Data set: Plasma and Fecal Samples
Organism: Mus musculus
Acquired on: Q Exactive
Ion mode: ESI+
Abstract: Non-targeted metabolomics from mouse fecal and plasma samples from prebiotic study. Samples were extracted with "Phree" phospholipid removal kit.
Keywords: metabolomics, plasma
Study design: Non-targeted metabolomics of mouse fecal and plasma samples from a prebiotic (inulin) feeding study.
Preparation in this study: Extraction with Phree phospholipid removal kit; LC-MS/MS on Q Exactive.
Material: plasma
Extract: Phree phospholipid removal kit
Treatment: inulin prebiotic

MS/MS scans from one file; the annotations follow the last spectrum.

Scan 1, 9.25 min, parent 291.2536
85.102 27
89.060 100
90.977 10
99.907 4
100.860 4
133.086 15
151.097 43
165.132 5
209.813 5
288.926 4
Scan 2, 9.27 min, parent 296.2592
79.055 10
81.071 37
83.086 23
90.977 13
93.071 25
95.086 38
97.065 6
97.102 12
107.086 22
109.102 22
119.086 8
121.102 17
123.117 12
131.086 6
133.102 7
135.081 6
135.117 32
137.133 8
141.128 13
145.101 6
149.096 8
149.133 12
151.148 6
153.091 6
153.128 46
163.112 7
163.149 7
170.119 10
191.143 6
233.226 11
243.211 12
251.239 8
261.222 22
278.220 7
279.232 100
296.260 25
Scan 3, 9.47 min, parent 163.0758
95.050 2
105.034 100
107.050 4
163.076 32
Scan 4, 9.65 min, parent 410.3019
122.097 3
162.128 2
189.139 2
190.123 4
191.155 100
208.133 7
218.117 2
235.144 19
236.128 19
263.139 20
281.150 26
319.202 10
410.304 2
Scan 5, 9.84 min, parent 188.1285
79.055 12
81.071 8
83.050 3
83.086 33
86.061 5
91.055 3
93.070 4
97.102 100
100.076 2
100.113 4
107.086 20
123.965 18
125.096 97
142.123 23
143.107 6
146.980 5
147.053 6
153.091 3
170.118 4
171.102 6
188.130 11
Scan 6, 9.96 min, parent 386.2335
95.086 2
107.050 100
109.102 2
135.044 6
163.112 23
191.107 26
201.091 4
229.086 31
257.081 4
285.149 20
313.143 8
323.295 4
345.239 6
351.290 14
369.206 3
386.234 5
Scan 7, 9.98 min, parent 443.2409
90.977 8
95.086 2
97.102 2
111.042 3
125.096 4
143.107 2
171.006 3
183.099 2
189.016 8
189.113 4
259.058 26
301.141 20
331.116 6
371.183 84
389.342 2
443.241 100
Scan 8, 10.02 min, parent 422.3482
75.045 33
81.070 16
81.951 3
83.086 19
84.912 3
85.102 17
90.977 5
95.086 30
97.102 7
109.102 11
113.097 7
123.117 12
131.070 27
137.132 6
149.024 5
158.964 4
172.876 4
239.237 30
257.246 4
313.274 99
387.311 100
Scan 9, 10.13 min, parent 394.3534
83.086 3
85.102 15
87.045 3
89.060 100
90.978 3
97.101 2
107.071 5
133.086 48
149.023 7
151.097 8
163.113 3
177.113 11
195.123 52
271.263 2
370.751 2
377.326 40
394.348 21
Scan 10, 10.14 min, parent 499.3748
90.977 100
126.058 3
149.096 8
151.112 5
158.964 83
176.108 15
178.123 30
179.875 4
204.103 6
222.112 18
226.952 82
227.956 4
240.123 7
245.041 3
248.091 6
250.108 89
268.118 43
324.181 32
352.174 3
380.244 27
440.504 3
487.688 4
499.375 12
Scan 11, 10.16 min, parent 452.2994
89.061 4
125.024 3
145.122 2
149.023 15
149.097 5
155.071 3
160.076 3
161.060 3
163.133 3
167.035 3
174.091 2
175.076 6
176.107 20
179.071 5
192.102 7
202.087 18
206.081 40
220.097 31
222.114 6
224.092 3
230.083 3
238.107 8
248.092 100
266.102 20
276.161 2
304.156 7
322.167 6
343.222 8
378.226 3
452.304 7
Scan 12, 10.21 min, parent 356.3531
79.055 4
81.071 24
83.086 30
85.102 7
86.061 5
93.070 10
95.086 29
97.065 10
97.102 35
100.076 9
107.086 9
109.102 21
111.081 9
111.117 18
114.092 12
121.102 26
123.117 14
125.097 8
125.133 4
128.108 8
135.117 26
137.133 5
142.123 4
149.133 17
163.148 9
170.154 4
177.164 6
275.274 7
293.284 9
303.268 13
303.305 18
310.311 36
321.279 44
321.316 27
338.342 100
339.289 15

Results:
1 (291.2536): Ion C16H35O4+, likely [M+H]+ of C16H34O4; structure open. Likely class: Organooxygen compounds.
Structure candidates for C16H34O4 [M+H]+, most likely first: 2-[2-(2-decoxyethoxy)ethoxy]ethanol, CCCCCCCCCCOCCOCCOCCO (0.30) | 2-[2-[2-(8-methylnonoxy)ethoxy]ethoxy]ethanol, CC(C)CCCCCCCOCCOCCOCCO (0.16) | 2-[2-[2-(7-methylnonoxy)ethoxy]ethoxy]ethanol, CCC(C)CCCCCCOCCOCCOCCO (0.06) | 2-[2-[2-(3-methylnonoxy)ethoxy]ethoxy]ethanol, CCCCCCC(C)CCOCCOCCOCCO (0.06) | not listed (0.42)
Assigned peaks: 151.097: C6H15O4+ | 85.102: C6H13+
2 (296.2592): Ion formula C18H34NO2+; adduct and structure open. (p = 1.00).
Assigned peaks: 296.260: C18H34NO2+ precursor | 279.232: C18H31O2+ loss of NH3 | 261.222: C18H29O+ loss of H2O + NH3 | 243.211: C18H27+ loss of 2 H2O + NH3 | 170.119: C9H16NO2+ | 163.149: C12H19+ | 153.128: C10H17O+ | 153.091: C9H13O2+ | 151.148: C11H19+ | 149.133: C11H17+ | 149.096: C10H13O+ | 145.101: C11H13+ | 141.128: C9H17O+ | 137.133: C10H17+ | 135.117: C10H15+ | 135.081: C9H11O+ | 133.102: C10H13+ | 131.086: C10H11+ | 123.117: C9H15+ | 121.102: C9H13+ | 119.086: C9H11+ | 109.102: C8H13+ | 107.086: C8H11+ | 97.102: C7H13+ | 97.065: C6H9O+ | 95.086: C7H11+ | 93.071: C7H9+ | 83.086: C6H11+ | 81.071: C6H9+ | 79.055: C6H7+
3 (163.0758): Ion formula probably C10H11O2+. May be an in-source fragment.
Assigned peaks: 163.076: C10H11O2+ precursor | 107.050: C7H7O+ loss of C3H4O | 105.034: C7H5O+ loss of C3H6O
4 (410.3019): Ion C22H40N3O4+, likely [M+NH4]+ of C22H36N2O4; structure open.
Assigned peaks: 410.304: C22H40N3O4+ precursor | 281.150: C14H21N2O4+ | 236.128: C13H18NO3+ | 235.144: C13H19N2O2+ | 208.133: C12H18NO2+ | 191.155: C12H19N2+
5 (188.1285): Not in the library, but it fragments like Azelaic acid (O=C(O)CCCCCCCC(=O)O) offset by -0.9840 = +HN -O. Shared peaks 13, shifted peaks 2. Ion C9H18NO3+, neutral C9H17NO3. Suggests O replaced by NH (such as acid to amide). The formula is firmer than the structure.
Assigned peaks: 188.130: C9H18NO3+ precursor | 171.102: C9H15O3+ loss of NH3 | 170.118: C9H16NO2+ loss of H2O | 153.091: C9H13O2+ loss of H2O + NH3 | 143.107: C8H15O2+ loss of CH3NO | 142.123: C8H16NO+ loss of CH2O2 | 125.096: C8H13O+ loss of CH5NO2 | 107.086: C8H11+ loss of CH7NO3 | 100.113: C6H14N+ loss of C3H4O3 | 97.102: C7H13+ loss of C2H5NO3 | 93.070: C7H9+ loss of C2H9NO3 | 91.055: C7H7+ loss of C2H11NO3 | 86.061: C4H8NO+ | 83.086: C6H11+ | 83.050: C5H7O+ | 81.071: C6H9+ | 79.055: C6H7+
6 (386.2335): Ion formula C23H32NO4+; adduct and structure open. Likely class: Benzene and substituted derivatives.
Assigned peaks: 386.234: C23H32NO4+ precursor | 313.143: C19H21O4+ loss of C4H11N | 285.149: C18H21O3+ | 257.081: C15H13O4+ | 229.086: C14H13O3+ | 191.107: C12H15O2+ | 163.112: C11H15O+ | 135.044: C8H7O2+ | 107.050: C7H7O+
7 (443.2409): Ion C24H36NaO6+, likely [M+Na]+ of C24H36O6; structure open. Likely class: Benzene and substituted derivatives. (p = 0.93).
Assigned peaks: 443.241: C24H36NaO6+ precursor | 371.183: C20H28NaO5+ loss of C4H8O | 331.116: C16H20NaO6+ | 301.141: C16H22NaO4+ | 259.058: C12H12NaO5+ | 189.113: C9H17O4+ | 189.016: C8H6NaO4+ | 125.096: C8H13O+
8 (422.3482): Ion C22H48NO6+, likely [M+NH4]+ of C22H44O6; structure open. Likely class: Glycerolipids.
Structure candidates for C22H44O6 [M+NH4]+, most likely first: [3-(2,3-dihydroxypropoxy)-2-hydroxypropyl] hexadecanoate, CCCCCCCCCCCCCCCC(=O)OCC(O)COCC(O)CO (0.44) | CC(C)CCCCCCCCCCCCC(=O)OCC(O)COCC(O)CO (0.05) | [2-(2,3-dihydroxypropoxy)-3-hydroxypropyl] hexadecanoate, CCCCCCCCCCCCCCCC(=O)OCC(CO)OCC(O)CO (0.04) | CCCCCCCCCCCCCCCC(=O)OC(CO)COCC(O)CO (in silico) (0.03) | not listed (0.44)
Assigned peaks: 387.311: C22H43O5+ loss of H2O + NH3 | 313.274: C19H37O3+ | 137.132: C10H17+ | 131.070: C6H11O3+ | 123.117: C9H15+ | 113.097: C7H13O+ | 109.102: C8H13+ | 97.102: C7H13+ | 95.086: C7H11+ | 85.102: C6H13+ | 83.086: C6H11+ | 81.070: C6H9+ | 75.045: C3H7O2+
9 (394.3534): Ion C21H48NO5+, likely [M+NH4]+ of C21H44O5; structure open. Likely class: Organooxygen compounds.
Structure candidates for C21H44O5 [M+NH4]+, most likely first: 2-[2-[2-(2-tridecoxyethoxy)ethoxy]ethoxy]ethanol, CCCCCCCCCCCCCOCCOCCOCCOCCO (0.13) | 2-[2-[2-(2-tridecan-7-yloxyethoxy)ethoxy]ethoxy]ethanol, CCCCCCC(CCCCCC)OCCOCCOCCOCCO (0.06) | CCCCCCCCCCCC(C)OCCOCCOCCOCCO (in silico) (0.04) | not listed (0.77)
Assigned peaks: 377.326: C21H45O5+ loss of NH3 | 195.123: C8H19O5+ | 151.097: C6H15O4+ | 107.071: C4H11O3+ | 85.102: C6H13+
10 (499.3748): Unassigned.
11 (452.2994): Unassigned.
12 (356.3531): Ion formula C22H46NO2+; adduct and structure open. Another ion of the same compound would help confirm this.
Assigned peaks: 338.342: C22H44NO+ loss of H2O | 321.316: C22H41O+ loss of H2O + NH3 | 310.311: C20H40NO+ loss of C2H6O | 303.305: C22H39+ loss of 2 H2O + NH3 | 293.284: C20H37O+ loss of C2H9NO | 275.274: C20H35+ loss of C2H11NO2 | 177.164: C13H21+ | 170.154: C10H20NO+ | 163.148: C12H19+ | 149.133: C11H17+ | 142.123: C8H16NO+ | 137.133: C10H17+ | 135.117: C10H15+ | 128.108: C7H14NO+ | 125.133: C9H17+ | 125.097: C8H13O+ | 123.117: C9H15+ | 121.102: C9H13+ | 114.092: C6H12NO+ | 111.117: C8H15+ | 111.081: C7H11O+ | 109.102: C8H13+ | 107.086: C8H11+ | 100.076: C5H10NO+ | 97.102: C7H13+ | 97.065: C6H9O+ | 95.086: C7H11+ | 93.070: C7H9+ | 86.061: C4H8NO+ | 85.102: C6H13+ | 83.086: C6H11+ | 81.071: C6H9+
